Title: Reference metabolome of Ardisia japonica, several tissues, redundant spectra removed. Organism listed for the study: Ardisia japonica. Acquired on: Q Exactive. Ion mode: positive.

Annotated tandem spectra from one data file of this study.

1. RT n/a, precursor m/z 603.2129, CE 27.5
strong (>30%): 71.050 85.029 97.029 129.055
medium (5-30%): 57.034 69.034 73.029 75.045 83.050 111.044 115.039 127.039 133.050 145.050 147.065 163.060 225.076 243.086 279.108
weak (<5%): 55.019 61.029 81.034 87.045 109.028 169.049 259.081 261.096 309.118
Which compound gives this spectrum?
Ion formula C23H39O18+; adduct and structure open. Class: Organooxygen compounds. Estimated probability 0.98.
Assigned peaks: 279.108: C11H19O8+ | 243.086: C11H15O6+ | 225.076: C11H13O5+ | 163.060: C6H11O5+ | 147.065: C6H11O4+ | 145.050: C6H9O4+ | 133.050: C5H9O4+ | 129.055: C6H9O3+ | 127.039: C6H7O3+ | 115.039: C5H7O3+ | 111.044: C6H7O2+ | 97.029: C5H5O2+ | 85.029: C4H5O2+ | 83.050: C5H7O+ | 75.045: C3H7O2+ | 73.029: C3H5O2+ | 71.050: C4H7O+ | 69.034: C4H5O+ | 61.029: C2H5O2+ | 57.034: C3H5O+

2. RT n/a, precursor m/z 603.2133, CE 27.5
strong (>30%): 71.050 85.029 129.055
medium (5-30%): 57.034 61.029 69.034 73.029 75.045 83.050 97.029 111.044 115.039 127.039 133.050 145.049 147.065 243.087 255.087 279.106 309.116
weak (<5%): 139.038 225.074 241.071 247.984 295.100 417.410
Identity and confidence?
Ion formula C23H39O18+; adduct and structure open. Class: Organooxygen compounds. Estimated probability 0.98.
Assigned peaks: 255.087: C12H15O6+ | 243.087: C11H15O6+ | 241.071: C11H13O6+ | 147.065: C6H11O4+ | 145.049: C6H9O4+ | 133.050: C5H9O4+ | 129.055: C6H9O3+ | 127.039: C6H7O3+ | 115.039: C5H7O3+ | 111.044: C6H7O2+ | 97.029: C5H5O2+ | 85.029: C4H5O2+ | 83.050: C5H7O+ | 75.045: C3H7O2+ | 73.029: C3H5O2+ | 71.050: C4H7O+ | 69.034: C4H5O+ | 61.029: C2H5O2+ | 57.034: C3H5O+

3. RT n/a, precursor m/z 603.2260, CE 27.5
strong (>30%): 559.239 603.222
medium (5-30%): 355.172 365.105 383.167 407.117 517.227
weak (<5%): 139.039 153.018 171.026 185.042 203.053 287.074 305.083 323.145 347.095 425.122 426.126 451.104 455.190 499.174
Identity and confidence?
Unassigned.

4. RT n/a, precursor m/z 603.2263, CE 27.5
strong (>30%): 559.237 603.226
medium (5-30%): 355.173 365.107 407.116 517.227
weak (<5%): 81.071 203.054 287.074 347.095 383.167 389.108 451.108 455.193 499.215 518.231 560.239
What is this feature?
C25H40NaO15+; most likely C25H40O15 as [M+Na]+. No structure assigned. Estimated probability 0.96.
Assigned peaks: 603.226: C25H40NaO15+ (precursor) | 559.237: C24H40NaO13+ loss of CO2 | 517.227: C22H38NaO12+ loss of C3H2O3 | 455.193: C22H31O10+ | 407.116: C14H24NaO12+ | 383.167: C17H28NaO8+ | 365.107: C12H22NaO11+ | 355.173: C16H28NaO7+ | 347.095: C12H20NaO10+ | 203.054: C6H12NaO6+

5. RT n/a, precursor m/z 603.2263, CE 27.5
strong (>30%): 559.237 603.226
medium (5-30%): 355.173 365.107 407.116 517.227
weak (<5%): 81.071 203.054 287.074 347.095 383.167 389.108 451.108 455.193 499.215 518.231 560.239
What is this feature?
C25H40NaO15+; most likely C25H40O15 as [M+Na]+. No structure assigned. Estimated probability 0.96.
Assigned peaks: 603.226: C25H40NaO15+ (precursor) | 559.237: C24H40NaO13+ loss of CO2 | 517.227: C22H38NaO12+ loss of C3H2O3 | 455.193: C22H31O10+ | 407.116: C14H24NaO12+ | 383.167: C17H28NaO8+ | 365.107: C12H22NaO11+ | 355.173: C16H28NaO7+ | 347.095: C12H20NaO10+ | 203.054: C6H12NaO6+

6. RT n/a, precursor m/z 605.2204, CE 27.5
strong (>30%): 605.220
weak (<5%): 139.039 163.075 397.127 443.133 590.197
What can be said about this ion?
Ion formula C28H38NaO13+; adduct and structure open. Estimated probability 0.98.
Assigned peaks: 605.220: C28H38NaO13+ (precursor) | 590.197: C27H35NaO13+• | 397.127: C20H22NaO7+ | 163.075: C10H11O2+ | 139.039: C7H7O3+

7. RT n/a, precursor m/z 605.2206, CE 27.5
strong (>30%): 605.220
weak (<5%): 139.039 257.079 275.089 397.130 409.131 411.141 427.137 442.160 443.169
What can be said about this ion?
C28H38NaO13+; most likely C28H38O13 as [M+Na]+. No structure assigned. Estimated probability 0.94.
Structure candidates for C28H38O13 [M+Na]+, most likely first: COc1cc(C2c3cc(OC)c(OC4OC(CO)C(O)C(O)C4O)c(OC)c3CC(CO)C2CO)cc(OC)c1O (0.13) | COc1cc(C2CC(CO)C(Cc3cc(OC)c(OC4OC(CO)C(O)C(O)C4O)c(OC)c3)O2)cc(OC)c1O (0.03) | other (0.84)
Assigned peaks: 605.220: C28H38NaO13+ (precursor) | 443.169: C22H28NaO8+ | 442.160: C22H27NaO8+• | 427.137: C21H24NaO8+ | 411.141: C21H24NaO7+ | 409.131: C14H26NaO12+ | 275.089: C13H16NaO5+ | 257.079: C13H14NaO4+ | 139.039: C7H7O3+

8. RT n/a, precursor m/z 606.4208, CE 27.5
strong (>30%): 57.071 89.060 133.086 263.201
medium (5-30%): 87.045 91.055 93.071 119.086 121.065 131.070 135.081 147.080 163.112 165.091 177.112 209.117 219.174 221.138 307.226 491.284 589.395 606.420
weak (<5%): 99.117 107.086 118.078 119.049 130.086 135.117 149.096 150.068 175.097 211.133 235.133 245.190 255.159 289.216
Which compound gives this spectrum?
C31H60NO10+; most likely C31H56O10 as [M+NH4]+. No structure assigned. Estimated probability 0.98.
Assigned peaks: 606.420: C31H60NO10+ (precursor) | 589.395: C31H57O10+ loss of NH3 | 491.284: C24H43O10+ | 307.226: C19H31O3+ | 289.216: C19H29O2+ | 263.201: C17H27O2+ | 221.138: C10H21O5+ | 219.174: C15H23O+ | 209.117: C12H17O3+ | 177.112: C8H17O4+ | 175.097: C8H15O4+ | 165.091: C10H13O2+ | 163.112: C11H15O+ | 149.096: C10H13O+ | 147.080: C10H11O+ | 135.081: C9H11O+ | 133.086: C6H13O3+ | 131.070: C6H11O3+ | 121.065: C8H9O+ | 119.086: C9H11+ | 107.086: C8H11+ | 93.071: C7H9+ | 91.055: C7H7+ | 89.060: C4H9O2+ | 87.045: C4H7O2+ | 57.071: C4H9+

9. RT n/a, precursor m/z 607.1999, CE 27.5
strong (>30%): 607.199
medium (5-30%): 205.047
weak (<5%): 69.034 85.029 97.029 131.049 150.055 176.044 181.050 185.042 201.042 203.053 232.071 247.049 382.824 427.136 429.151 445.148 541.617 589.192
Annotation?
C27H36NaO14+; most likely C27H36O14 as [M+Na]+. No structure assigned. Estimated probability 0.98.
Structure candidates for C27H36O14 [M+Na]+, most likely first: COc1cc(C(O)C(Oc2c(OC)cc(C=CCO)cc2OC)OC2OC(CO)C(O)C(O)C2O)cc(OC)c1O (0.20) | COc1cc(C2OCC(Cc3cc(OC)c(O)c(OOC4OC(CO)C(O)C(O)C4O)c3)C2CO)cc(OC)c1O (0.05) | other (0.75)
Assigned peaks: 607.199: C27H36NaO14+ (precursor) | 445.148: C21H26NaO9+ | 427.136: C21H24NaO8+ | 205.047: C9H10NaO4+ | 203.053: C6H12NaO6+ | 185.042: C6H10NaO5+ | 181.050: C9H9O4+ | 176.044: C8H9NaO3+• | 131.049: C9H7O+ | 97.029: C5H5O2+ | 85.029: C4H5O2+ | 69.034: C4H5O+

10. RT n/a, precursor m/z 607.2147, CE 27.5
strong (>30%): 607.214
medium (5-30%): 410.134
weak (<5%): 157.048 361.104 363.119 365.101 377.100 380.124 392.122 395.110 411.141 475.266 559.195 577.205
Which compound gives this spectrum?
C31H36NaO11+; most likely C31H36O11 as [M+Na]+. No structure assigned. Estimated probability 0.95.
Structure candidates for C31H36O11 [M+Na]+, most likely first: buddlenol B, COc1cc(C(O)C(CO)Oc2c(OC)cc(C3Oc4c(OC)cc(C=CCO)cc4C3CO)cc2OC)ccc1O (0.47) | other (0.53)
Assigned peaks: 607.214: C31H36NaO11+ (precursor) | 577.205: C30H34NaO10+ loss of CH2O | 559.195: C30H32NaO9+ loss of CH4O2 | 411.141: C21H24NaO7+ | 410.134: C21H23NaO7+• | 395.110: C20H20NaO7+ | 392.122: C21H21NaO6+• | 380.124: C20H21NaO6+• | 377.100: C20H18NaO6+ | 365.101: C19H18NaO6+ | 363.119: C20H20NaO5+ | 361.104: C20H18NaO5+ | 157.048: C5H10NaO4+

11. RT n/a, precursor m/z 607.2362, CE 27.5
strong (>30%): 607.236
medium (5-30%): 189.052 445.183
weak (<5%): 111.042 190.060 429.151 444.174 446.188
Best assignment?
C28H40NaO13+; most likely C28H40O13 as [M+Na]+. No structure assigned. Class: Lignan glycosides. Estimated probability 0.97.
Structure candidates for C28H40O13 [M+Na]+, most likely first: COc1cc(CC(CO)C(CO)Cc2cc(OC)c(OC3OC(CO)C(O)C(O)C3O)c(OC)c2)cc(OC)c1O (0.45) | COCC(Cc1cc(OC)c(O)c(OC)c1)C(COC1OC(CO)C(O)C(O)C1O)Cc1cc(O)c(O)c(OC)c1 (0.04) | COc1cc(CC(CO)C(COC2OC(CO)C(O)C(O)C2O)Cc2cc(OC)c(O)c(OC)c2)cc(OC)c1O (0.03) | other (0.48)
Assigned peaks: 607.236: C28H40NaO13+ (precursor) | 445.183: C22H30NaO8+ | 190.060: C9H11NaO3+• | 189.052: C9H10NaO3+

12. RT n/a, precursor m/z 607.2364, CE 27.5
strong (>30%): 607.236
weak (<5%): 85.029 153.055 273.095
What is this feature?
Ion formula C28H40NaO13+; adduct and structure open. Estimated probability 0.93.
Assigned peaks: 607.236: C28H40NaO13+ (precursor) | 273.095: C10H18NaO7+ | 153.055: C8H9O3+ | 85.029: C4H5O2+

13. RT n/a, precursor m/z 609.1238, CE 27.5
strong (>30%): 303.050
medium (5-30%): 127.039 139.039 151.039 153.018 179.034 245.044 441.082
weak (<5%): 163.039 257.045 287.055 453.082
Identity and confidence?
Ion formula C30H25O14+; adduct and structure open. Estimated probability 0.99.
Assigned peaks: 441.082: C22H17O10+ | 303.050: C15H11O7+ | 287.055: C15H11O6+ | 245.044: C13H9O5+ | 179.034: C9H7O4+ | 153.018: C7H5O4+ | 151.039: C8H7O3+ | 139.039: C7H7O3+ | 127.039: C6H7O3+

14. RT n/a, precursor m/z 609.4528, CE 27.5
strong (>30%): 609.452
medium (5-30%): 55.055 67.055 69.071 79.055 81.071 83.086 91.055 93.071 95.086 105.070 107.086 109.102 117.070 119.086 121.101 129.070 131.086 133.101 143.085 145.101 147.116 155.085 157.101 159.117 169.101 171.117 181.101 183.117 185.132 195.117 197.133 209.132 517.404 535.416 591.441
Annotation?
Ion formula C39H61O5+; adduct and structure open. Estimated probability 0.95.
Assigned peaks: 609.452: C39H61O5+ (precursor) | 591.441: C39H59O4+ loss of H2O | 535.416: C36H55O3+ loss of C3H6O2 | 517.404: C36H53O2+ loss of C3H8O3 | 209.132: C16H17+ | 197.133: C15H17+ | 195.117: C15H15+ | 185.132: C14H17+ | 183.117: C14H15+ | 181.101: C14H13+ | 171.117: C13H15+ | 169.101: C13H13+ | 159.117: C12H15+ | 157.101: C12H13+ | 155.085: C12H11+ | 147.116: C11H15+ | 145.101: C11H13+ | 143.085: C11H11+ | 133.101: C10H13+ | 131.086: C10H11+ | 129.070: C10H9+ | 121.101: C9H13+ | 119.086: C9H11+ | 117.070: C9H9+ | 109.102: C8H13+ | 107.086: C8H11+ | 105.070: C8H9+ | 95.086: C7H11+ | 93.071: C7H9+ | 91.055: C7H7+ | 83.086: C6H11+ | 81.071: C6H9+ | 79.055: C6H7+ | 69.071: C5H9+ | 67.055: C5H7+ | 55.055: C4H7+

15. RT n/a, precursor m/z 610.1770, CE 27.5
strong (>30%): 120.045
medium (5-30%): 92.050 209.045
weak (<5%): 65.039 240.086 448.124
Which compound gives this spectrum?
No annotation.

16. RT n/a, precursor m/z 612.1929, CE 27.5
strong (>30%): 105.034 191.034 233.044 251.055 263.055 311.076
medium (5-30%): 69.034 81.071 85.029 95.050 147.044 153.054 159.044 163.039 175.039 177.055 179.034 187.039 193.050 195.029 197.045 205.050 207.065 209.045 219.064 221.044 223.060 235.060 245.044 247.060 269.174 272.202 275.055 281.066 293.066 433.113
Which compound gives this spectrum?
C27H34NO15+; most likely C27H30O15 as [M+NH4]+. No structure assigned. Estimated probability 0.98.
Assigned peaks: 433.113: C21H21O10+ | 311.076: C14H15O8+ | 293.066: C14H13O7+ | 281.066: C13H13O7+ | 275.055: C14H11O6+ | 272.202: C18H26NO+ | 269.174: C15H25O4+ | 263.055: C13H11O6+ | 251.055: C12H11O6+ | 247.060: C13H11O5+ | 245.044: C13H9O5+ | 235.060: C12H11O5+ | 233.044: C12H9O5+ | 223.060: C11H11O5+ | 221.044: C11H9O5+ | 219.064: C12H11O4+ | 209.045: C10H9O5+ | 207.065: C11H11O4+ | 205.050: C11H9O4+ | 197.045: C9H9O5+ | 195.029: C9H7O5+ | 193.050: C10H9O4+ | 191.034: C10H7O4+ | 187.039: C11H7O3+ | 179.034: C9H7O4+ | 177.055: C10H9O3+ | 175.039: C10H7O3+ | 163.039: C9H7O3+ | 159.044: C10H7O2+ | 153.054: C8H9O3+ | 147.044: C9H7O2+ | 105.034: C7H5O+ | 95.050: C6H7O+ | 85.029: C4H5O2+ | 81.071: C6H9+ | 69.034: C4H5O+

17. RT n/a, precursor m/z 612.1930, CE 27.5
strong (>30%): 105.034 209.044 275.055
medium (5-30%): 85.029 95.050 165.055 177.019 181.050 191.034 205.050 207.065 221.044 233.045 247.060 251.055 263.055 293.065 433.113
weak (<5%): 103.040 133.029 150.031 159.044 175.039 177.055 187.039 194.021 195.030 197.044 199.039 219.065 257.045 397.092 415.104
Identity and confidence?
C27H34NO15+; most likely C27H30O15 as [M+NH4]+. No structure assigned. Estimated probability 0.97.
Assigned peaks: 433.113: C21H21O10+ | 293.065: C14H13O7+ | 275.055: C14H11O6+ | 263.055: C13H11O6+ | 257.045: C14H9O5+ | 251.055: C12H11O6+ | 247.060: C13H11O5+ | 233.045: C12H9O5+ | 221.044: C11H9O5+ | 219.065: C12H11O4+ | 209.044: C10H9O5+ | 207.065: C11H11O4+ | 205.050: C11H9O4+ | 199.039: C12H7O3+ | 191.034: C10H7O4+ | 181.050: C9H9O4+ | 177.019: C9H5O4+ | 165.055: C9H9O3+ | 133.029: C8H5O2+ | 105.034: C7H5O+ | 95.050: C6H7O+ | 85.029: C4H5O2+

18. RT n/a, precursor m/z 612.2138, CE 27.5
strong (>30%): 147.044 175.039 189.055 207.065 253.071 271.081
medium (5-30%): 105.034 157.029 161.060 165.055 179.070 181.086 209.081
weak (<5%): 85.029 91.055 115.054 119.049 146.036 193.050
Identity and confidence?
Best ion formula, uncertain: C24H38NO17+. Class: Prenol lipids. Estimated probability 0.84.
Assigned peaks: 271.081: C12H15O7+ | 253.071: C12H13O6+ | 209.081: C11H13O4+ | 207.065: C11H11O4+ | 189.055: C11H9O3+ | 181.086: C10H13O3+ | 179.070: C10H11O3+ | 175.039: C10H7O3+ | 165.055: C9H9O3+ | 161.060: C10H9O2+ | 147.044: C9H7O2+ | 105.034: C7H5O+ | 85.029: C4H5O2+
